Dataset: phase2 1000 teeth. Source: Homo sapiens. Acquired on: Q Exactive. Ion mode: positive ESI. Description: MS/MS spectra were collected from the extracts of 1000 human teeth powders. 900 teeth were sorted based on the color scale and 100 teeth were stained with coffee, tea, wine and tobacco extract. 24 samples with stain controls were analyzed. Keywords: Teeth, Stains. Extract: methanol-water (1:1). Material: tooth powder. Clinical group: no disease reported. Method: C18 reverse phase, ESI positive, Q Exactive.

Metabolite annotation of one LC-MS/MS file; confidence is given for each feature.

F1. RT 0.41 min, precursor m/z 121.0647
dominant	121.065 [C8H9O+ precursor]
major	91.054 [C7H7+ (loss of CH2O)], 93.070 [C7H9+ (loss of CO)], 103.054 [C8H7+ (loss of H2O)]
minor	95.049 [C6H7O+ (loss of C2H2)]
Call: The ion is C8H9O+.

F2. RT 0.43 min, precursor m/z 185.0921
dominant	185.092 [C8H13N2O3+ precursor]
major	139.087 [C7H11N2O+ (loss of CH2O2)], 157.097 [C7H13N2O2+ (loss of CO)]
minor	86.060 [C4H8NO+ (loss of C4H5NO2)], 98.060 [C5H8NO+ (loss of C3H5NO2)], 125.071 [C6H9N2O+ (loss of C2H4O2)], 167.082 [C8H11N2O2+ (loss of H2O)]
trace	112.087, 137.071 [C7H9N2O+ (loss of CH4O2)], 167.118
Call: The ion is C8H13N2O3+.

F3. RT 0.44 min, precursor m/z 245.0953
dominant	181.097 [C9H13N2O2+ (loss of CH4OS)]
major	125.071 [C6H9N2O+]
minor	86.096 [C5H12N+], 132.065 [C5H10NO3+], 227.085 [C10H15N2O2S+ (loss of H2O)], 245.095 [C10H17N2O3S+ precursor]
Call: Ion C10H17N2O3S+, likely [M+H]+ of C10H16N2O3S; structure open.
Ranked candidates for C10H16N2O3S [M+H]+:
  Cyclo(L-Pro-OMet), C[S+]([O-])CCC1NC(=O)C2CCCN2C1=O: 50%
  not listed: 50%

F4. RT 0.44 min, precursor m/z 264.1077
dominant	204.087 [C8H14NO5+ (loss of C2H4O2)]
major	100.039 [C4H6NO2+], 168.066 [C8H10NO3+ (loss of C2H8O4)], 246.097 [C10H16NO6+ (loss of H2O)], 264.108 [C10H18NO7+ precursor]
minor	186.076 [C8H12NO4+ (loss of C2H6O3)], 210.076 [C10H12NO4+ (loss of 3 H2O)], 222.097 [C8H16NO6+ (loss of C2H2O)], 228.087 [C10H14NO5+ (loss of 2 H2O)]
Call: The ion is C10H18NO7+.

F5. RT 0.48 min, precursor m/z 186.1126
dominant	186.112 [C9H16NO3+ precursor]
major	126.055 [C6H8NO2+ (loss of C3H8O)], 168.102 [C9H14NO2+ (loss of H2O)]
minor	84.045 [C4H6NO+], 98.060 [C5H8NO+ (loss of C4H8O2)], 112.076 [C6H10NO+ (loss of C3H6O2)], 126.091 [C7H12NO+ (loss of C2H4O2)], 140.071 [C7H10NO2+ (loss of C2H6O)], 144.066 [C6H10NO3+ (loss of C3H6)], 168.065
Call: The ion is C9H16NO3+.

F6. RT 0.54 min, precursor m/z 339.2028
dominant	129.102 [C6H13N2O+], 242.150 [C11H20N3O3+ (loss of C5H7NO)], 339.203 [C16H27N4O4+ precursor]
minor	86.060 [C4H8NO+], 114.055 [C5H8NO2+], 142.050 [C6H8NO3+], 171.077 [C7H11N2O3+], 211.108 [C10H15N2O3+], 252.134 [C12H18N3O3+ (loss of C4H9NO)]
Call: Ion C16H27N4O4+, likely [M+H]+ of C16H26N4O4; structure open.

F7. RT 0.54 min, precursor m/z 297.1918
dominant	129.102 [C6H13N2O+]
major	141.102 [C7H13N2O+], 200.139 [C9H18N3O2+ (loss of C5H7NO)], 297.192 [C14H25N4O3+ precursor]
minor	169.097 [C8H13N2O2+], 169.133 [C9H17N2O+], 210.124 [C10H16N3O2+ (loss of C4H9NO)], 226.119 [C10H16N3O3+ (loss of C4H9N)]
Call: Best ion formula, uncertain: C14H25N4O3+. Class: Carboxylic acids and derivatives.
Ranked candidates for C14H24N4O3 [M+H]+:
  CC1NC(=O)C(CCCCN)NC(=O)C2CCCN2C1=O: 9%
  CC1NC(=O)C2CCCN2C(=O)C(CCCN)N(C)C1=O (in silico): 5%
  CC1NC(=O)C2CCCN2C(=O)C(CCCCN)NC1=O (in silico): 4%
  not listed: 82%

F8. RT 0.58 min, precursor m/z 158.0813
dominant	112.076 [C6H10NO+ (loss of CH2O2)], 140.071 [C7H10NO2+ (loss of H2O)]
major	84.081 [C5H10N+ (loss of C2H2O3)], 116.071 [C5H10NO2+ (loss of C2H2O)], 158.081 [C7H12NO3+ precursor]
minor	98.060 [C5H8NO+ (loss of C2H4O2)]
Call: Ion C7H12NO3+, likely [M+H]+ of C7H11NO3; structure open.
Ranked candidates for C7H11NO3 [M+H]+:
  N-acetylproline, CC(=O)N1CCCC1C(=O)O: 19%
  not listed: 81%

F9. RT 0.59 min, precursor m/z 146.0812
dominant	86.060 [C4H8NO+ (loss of C2H4O2)]
major	86.097, 101.060 [C5H9O2+ (loss of CH3NO)], 114.055 [C5H8NO2+ (loss of CH4O)]
Call: Ion C6H12NO3+, likely [M+H]+ of C6H11NO3; structure open.

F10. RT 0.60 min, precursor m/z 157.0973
dominant	157.097 [C7H13N2O2+ precursor]
major	129.102 [C6H13N2O+ (loss of CO)], 139.087 [C7H11N2O+ (loss of H2O)]
minor	112.076 [C6H10NO+ (loss of CH3NO)], 113.071 [C5H9N2O+ (loss of C2H4O)], 114.055 [C5H8NO2+ (loss of C2H5N)]
trace	83.049 [C5H7O+ (loss of C2H6N2O)], 86.097 [C5H12N+ (loss of C2HNO2)], 97.065 [C6H9O+ (loss of CH4N2O)], 111.055 [C5H7N2O+ (loss of C2H6O)]
Call: The ion is C7H13N2O2+.

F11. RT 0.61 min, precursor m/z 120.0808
dominant	120.081 [C8H10N+ precursor]
major	103.054 [C8H7+ (loss of NH3)]
minor	93.070 [C7H9+ (loss of HCN)]
trace	91.054 [C7H7+ (loss of CH3N)]
Call: The ion is C8H10N+.

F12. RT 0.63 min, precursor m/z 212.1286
dominant	212.128 [C11H18NO3+ precursor]
major	136.076 [C8H10NO+ (loss of C3H8O2)], 150.091 [C9H12NO+ (loss of C2H6O2)], 167.094 [C9H13NO2+•], 194.117 [C11H16NO2+ (loss of H2O)]
minor	149.084 [C9H11NO+•], 164.107 [C10H14NO+ (loss of CH4O2)], 168.102 [C9H14NO2+ (loss of C2H4O)]
trace	176.107 [C11H14NO+ (loss of 2 H2O)], 195.126 [C11H17NO2+•]
Call: The ion is C11H18NO3+.

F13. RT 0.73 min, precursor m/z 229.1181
dominant	84.044 [C4H6NO+], 116.071 [C5H10NO2+], 183.113 [C9H15N2O2+ (loss of CH2O2)]
major	86.096 [C5H12N+], 118.086 [C5H12NO2+]
minor	138.091 [C8H12NO+ (loss of C2H5NO3)], 155.118 [C8H15N2O+ (loss of C2H2O3)], 211.108 [C10H15N2O3+ (loss of H2O)], 229.120 [C10H17N2O4+ precursor]
Call: Tentative: Pyroglutamylvaline (C10H16N2O4, [M+H]+), CC(C)C(NC(=O)C1CCC(=O)N1)C(=O)O, or a close isomer.

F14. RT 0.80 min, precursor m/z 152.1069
dominant	134.096 [C9H12N+ (loss of H2O)], 152.107 [C9H14NO+ precursor]
major	107.073 [C7H9N+•], 119.073 [C8H9N+•]
minor	108.081 [C7H10N+ (loss of C2H4O)], 132.081, 137.083
Call: Ion C9H14NO+, likely [M+H]+ of C9H13NO; structure open.

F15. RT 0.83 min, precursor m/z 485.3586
dominant	102.091 [C5H12NO+], 485.358 [C26H49N2O6+ precursor]
major	184.170 [C11H22NO+]
minor	84.081 [C5H10N+], 123.117 [C9H15+], 128.107 [C7H14NO+], 202.107 [C9H16NO4+], 302.196 [C15H28NO5+], 385.270 [C20H37N2O5+]
Call: Ion C26H49N2O6+, likely [M+H]+ of C26H48N2O6; structure open.
Ranked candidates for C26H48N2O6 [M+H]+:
  CC1(C)CC(OC(=O)CCC(=O)OC2CC(C)(C)N(CCO)C(C)(C)C2)CC(C)(C)N1CCO: 49%
  CCON1C(C)(C)CC(OC(=O)CCC(=O)OC2CC(C)(C)N(OCC)C(C)(C)C2)CC1(C)C: 5%
  not listed: 46%

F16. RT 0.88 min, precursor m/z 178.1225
dominant	178.122 [C11H16NO+ precursor]
major	134.096 [C9H12N+ (loss of C2H4O)]
minor	133.089, 160.112 [C11H14N+ (loss of H2O)]
trace	119.049 [C8H7O+ (loss of C3H9N)], 132.081 [C9H10N+ (loss of C2H6O)]
Call: The ion is C11H16NO+.

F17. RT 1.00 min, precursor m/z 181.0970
dominant	121.065 [C8H9O+ (loss of CH4N2O)]
minor	124.051, 142.061, 153.102 [C8H13N2O+ (loss of CO)], 181.096 [C9H13N2O2+ precursor]
Call: The ion is C9H13N2O2+.

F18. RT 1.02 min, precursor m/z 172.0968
dominant	154.086 [C8H12NO2+ (loss of H2O)]
major	126.091 [C7H12NO+ (loss of CH2O2)]
minor	112.076 [C6H10NO+ (loss of C2H4O2)], 148.977, 172.097 [C8H14NO3+ precursor]
Call: Ion C8H14NO3+, likely [M+H]+ of C8H13NO3; structure open.

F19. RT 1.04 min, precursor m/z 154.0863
dominant	126.091 [C7H12NO+ (loss of CO)], 154.086 [C8H12NO2+ precursor]
major	98.096 [C6H12N+ (loss of C2O2)]
minor	83.086, 84.081 [C5H10N+ (loss of C3H2O2)], 112.076 [C6H10NO+ (loss of C2H2O)], 136.076 [C8H10NO+ (loss of H2O)]
Call: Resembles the [M+H]+ spectrum of 4-Methylcatechol (Cc1ccc(O)c(O)c1, m/z 125.0597); the precursor differs by +CH3N. Formula C8H11NO2, [M+H]+. Treat the relationship as a lead only. Co-elutes with F18, which gives this ion as a fragment: possibly formed in the source.

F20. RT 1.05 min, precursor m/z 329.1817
dominant	105.066 [C3H9N2O2+], 197.128 [C10H17N2O2+]
major	84.045 [C4H6NO+], 86.097 [C5H12N+], 225.123 [C11H17N2O3+]
minor	87.055 [C3H7N2O+], 129.066 [C5H9N2O2+], 141.066 [C6H9N2O2+], 311.171 [C14H23N4O4+ (loss of H2O)], 312.155 [C14H22N3O5+ (loss of NH3)]
Call: Ion C14H25N4O5+, likely [M+H]+ of C14H24N4O5; structure open.
Ranked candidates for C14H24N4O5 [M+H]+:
  CC(C)CC(NC(=O)C1CCC(=O)N1)C(=O)NC(CO)C(N)=O (in silico): 19%
  not listed: 81%

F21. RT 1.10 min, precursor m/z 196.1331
dominant	196.133 [C11H18NO2+ precursor]
major	134.096 [C9H12N+ (loss of C2H6O2)], 151.099 [C9H13NO+•], 178.123 [C11H16NO+ (loss of H2O)]
minor	120.081 [C8H10N+ (loss of C3H8O2)], 133.089, 152.107 [C9H14NO+ (loss of C2H4O)], 160.112 [C11H14N+ (loss of 2 H2O)]
trace	119.073, 132.081 [C9H10N+ (loss of C2H8O2)]
Call: Level 2: 2,2'-[(4-Methylphenyl)imino]diethanol | C11H17NO2 | [M+H]+ | Cc1ccc(N(CCO)CCO)cc1

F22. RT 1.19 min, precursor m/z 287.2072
dominant	86.096 [C5H12N+], 197.128 [C10H17N2O2+ (loss of C3H10N2O)], 225.123
major	145.133 [C7H17N2O+]
minor	84.044 [C4H6NO+], 129.066 [C5H9N2O2+], 131.118 [C6H15N2O+], 143.118 [C7H15N2O+], 157.097 [C7H13N2O2+], 242.149 [C11H20N3O3+ (loss of C2H7N)]
Call: Best formula C13H26N4O3 as [M+H]+; not identified further.

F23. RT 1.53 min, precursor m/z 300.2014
dominant	89.060 [C4H9O2+], 133.086 [C6H13O3+], 283.175 [C12H27O7+ (loss of NH3)]
major	86.097, 177.112, 197.129
minor	84.045, 116.071, 225.124, 239.149 [C10H23O6+ (loss of C2H7NO)]
Call: The ion is C12H30NO7+.

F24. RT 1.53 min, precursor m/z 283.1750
dominant	89.060 [C4H9O2+]
major	133.086 [C6H13O3+]
minor	86.097, 116.071, 177.112 [C8H17O4+], 283.175 [C12H27O7+ precursor]
Call: C12H26O7, seen as [M+H]+. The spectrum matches Hexaethylene glycol, OCCOCCOCCOCCOCCOCCO (MSI level 2). Co-elutes with F23, which gives this ion as a fragment: possibly formed in the source.

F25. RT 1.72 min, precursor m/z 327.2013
dominant	89.060 [C4H9O2+], 133.086 [C6H13O3+]
minor	177.112 [C8H17O4+], 327.202 [C14H31O8+ precursor]
Call: The ion is C14H31O8+.

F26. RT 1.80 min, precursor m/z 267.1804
dominant	75.044 [C3H7O2+], 115.075 [C6H11O2+], 133.086 [C6H13O3+]
major	97.065 [C6H9O+], 99.081 [C6H11O+], 113.060 [C6H9O2+], 173.117 [C9H17O3+ (loss of C3H10O3)], 191.128 [C9H19O4+ (loss of C3H8O2)], 267.179 [C12H27O6+ precursor]
minor	209.138 [C9H21O5+ (loss of C3H6O)]
Call: The ion is C12H27O6+.

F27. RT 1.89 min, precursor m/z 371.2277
dominant	89.060 [C4H9O2+], 133.086 [C6H13O3+]
minor	177.112 [C8H17O4+], 371.229 [C16H35O9+ precursor]
Call: The ion is C16H35O9+. Class: Organooxygen compounds.

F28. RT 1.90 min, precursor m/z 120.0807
dominant	120.081 [C8H10N+ precursor]
major	103.054 [C8H7+ (loss of NH3)]
minor	93.070 [C7H9+ (loss of HCN)]
trace	91.054 [C7H7+ (loss of CH3N)], 92.049 [C6H6N+ (loss of C2H4)]
Call: The ion is C8H10N+. Possibly formed in the source.

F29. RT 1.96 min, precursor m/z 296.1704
dominant	119.070 [C5H11O3+], 143.070 [C7H11O3+], 261.133 [C12H21O6+ (loss of H2O + NH3)]
major	101.060 [C5H9O2+]
minor	75.044 [C3H7O2+], 86.097, 87.044 [C4H7O2+], 89.060 [C4H9O2+], 113.060 [C6H9O2+], 175.097 [C8H15O4+]
Call: The ion is C12H26NO7+.

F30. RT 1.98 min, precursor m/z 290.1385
dominant	168.102 [C9H14NO2+], 290.138 [C16H20NO4+ precursor]
minor	82.065 [C5H8N+], 105.034 [C7H5O+ benzoyl], 150.091 [C9H12NO+]
Call: Neutral formula C16H19NO4 ([M+H]+); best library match Benzoylecgonine, SMILES CN1C2CCC1C(C(=O)O)C(OC(=O)c1ccccc1)C2.

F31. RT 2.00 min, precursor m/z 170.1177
dominant	83.086 [C6H11+ (loss of C3H5NO2)], 97.101 [C7H13+ (loss of C2H3NO2)], 107.086 [C8H11+ (loss of CH5NO2)], 124.112 [C8H14N+ (loss of CH2O2)], 125.096 [C8H13O+ (loss of CH3NO)], 170.118 [C9H16NO2+ precursor]
major	79.054 [C6H7+ (loss of C3H9NO2)], 135.080 [C9H11O+ (loss of H2O + NH3)], 142.123 [C8H16NO+ (loss of CO)], 153.091 [C9H13O2+ (loss of NH3)]
Call: The ion is C9H16NO2+.

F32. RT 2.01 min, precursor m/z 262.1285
dominant	89.060 [C4H9O2+], 133.086 [C6H13O3+], 245.102 [C11H17O6+ (loss of NH3)]
major	111.044 [C6H7O2+], 157.050 [C7H9O4+]
Call: The ion is C11H20NO6+.

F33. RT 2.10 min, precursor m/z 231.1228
dominant	83.086 [C6H11+], 111.080 [C7H11O+], 113.060 [C6H9O2+], 175.097 [C8H15O4+ (loss of C3H4O)], 231.122 [C11H19O5+ precursor]
major	157.086 [C8H13O3+ (loss of C3H6O2)], 185.071, 213.112 [C11H17O4+ (loss of H2O)]
minor	129.091 [C7H13O2+], 139.075 [C8H11O2+ (loss of C3H8O3)]
Call: Best formula C11H18O5 as [M+H]+; not identified further.

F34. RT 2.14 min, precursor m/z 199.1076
dominant	153.102 [C8H13N2O+ (loss of CH2O2)]
major	85.040 [C3H5N2O+]
minor	84.045 [C4H6NO+], 88.112, 97.040 [C4H5N2O+], 199.108 [C9H15N2O3+ precursor]
Call: Ion C9H15N2O3+, likely [M+H]+ of C9H14N2O3; structure open.
Ranked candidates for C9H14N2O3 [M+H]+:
  2-[(2-isocyanoacetyl)amino]-4-methylpentanoic acid, [C-]#[N+]CC(=O)NC(CC(C)C)C(=O)O: 25%
  4-methyl-2-(2-oxo-1H-imidazol-3-yl)pentanoic acid, CC(C)CC(C(=O)O)n1cc[nH]c1=O: 7%
  not listed: 68%

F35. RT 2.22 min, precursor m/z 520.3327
dominant	89.060 [C4H9O2+], 133.086 [C6H13O3+]
major	177.112 [C8H17O4+]
minor	87.044 [C4H7O2+], 156.011, 285.020, 503.306 [C22H47O12+ (loss of NH3)]
Call: [M+NH4]+ of undecaethylene glycol (C22H46O12); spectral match. OCCOCCOCCOCCOCCOCCOCCOCCOCCOCCOCCO

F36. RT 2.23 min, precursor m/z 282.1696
dominant	152.107 [C9H14NO+]
major	85.065 [C5H9O+], 113.060 [C6H9O2+], 134.096 [C9H12N+], 282.170 [C15H24NO4+ precursor]
minor	131.070 [C6H11O3+], 264.159 [C15H22NO3+ (loss of H2O)]
Call: Best ion formula, uncertain: C15H24NO4+.

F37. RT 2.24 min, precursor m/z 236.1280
dominant	218.118 [C13H16NO2+ (loss of H2O)]
major	113.060 [C6H9O2+], 188.107 [C12H14NO+ (loss of CH4O2)], 200.107 [C13H14NO+ (loss of 2 H2O)]
minor	172.112 [C12H14N+ (loss of CH2O2 + H2O)], 236.128 [C13H18NO3+ precursor]
Call: Ion C13H18NO3+, likely [M+H]+ of C13H17NO3; structure open.

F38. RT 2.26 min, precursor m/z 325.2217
dominant	75.044 [C3H7O2+], 115.075 [C6H11O2+], 133.086 [C6H13O3+]
major	97.065 [C6H9O+], 99.080 [C6H11O+], 113.060 [C6H9O2+], 117.091 [C6H13O2+], 173.117 [C9H17O3+], 191.128 [C9H19O4+], 325.224 [C15H33O7+ precursor]
Call: Ion C15H33O7+, likely [M+H]+ of C15H32O7; structure open.
Ranked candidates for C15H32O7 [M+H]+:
  CC(O)COCC(COCC(C)OCC(C)O)OCC(C)O: 12%
  CC(O)COC(C)COCC(O)COC(C)COC(C)CO: 5%
  not listed: 83%
